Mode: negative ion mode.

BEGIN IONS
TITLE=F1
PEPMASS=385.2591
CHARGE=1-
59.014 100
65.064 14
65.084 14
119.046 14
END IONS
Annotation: Ion formula C21H37O6-; adduct and structure open. (p = 0.91). Retention 0.9 min. CE 30.
Peaks: 59.014 C2H3O2-

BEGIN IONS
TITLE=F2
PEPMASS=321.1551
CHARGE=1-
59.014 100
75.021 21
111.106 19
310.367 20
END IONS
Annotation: Ion formula C14H25O8-; adduct and structure open. (p = 0.92). Retention 0.9 min. CE 30.
Peaks: 59.014 C2H3O2-

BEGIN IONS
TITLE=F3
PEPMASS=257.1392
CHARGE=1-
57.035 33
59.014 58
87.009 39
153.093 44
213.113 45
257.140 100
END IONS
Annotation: Ion formula C13H21O5-; adduct and structure open. (p = 0.99). Retention 0.9 min. CE 30.
Peaks: 257.140 C13H21O5- (precursor); 213.113 C11H17O4-; 153.093 C9H13O2-; 87.009 C3H3O3-; 59.014 C2H3O2-; 57.035 C3H5O-

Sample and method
Species: Caenorhabditis elegans
Mass spectrometer: Thermo Orbitrap ID-X Tribrid
Study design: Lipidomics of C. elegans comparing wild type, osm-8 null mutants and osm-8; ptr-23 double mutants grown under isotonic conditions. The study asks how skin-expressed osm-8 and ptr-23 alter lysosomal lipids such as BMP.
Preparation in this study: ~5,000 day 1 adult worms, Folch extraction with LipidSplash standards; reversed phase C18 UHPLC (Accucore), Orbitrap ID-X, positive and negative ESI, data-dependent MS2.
This injection: medium: NGM plates with OP50, 51 mM NaCl; material: whole worms (day 1 adults); genotype: osm-8(dr170) mutant; method: negative mode lipidomics, C18; time: day 1 adult
Dataset: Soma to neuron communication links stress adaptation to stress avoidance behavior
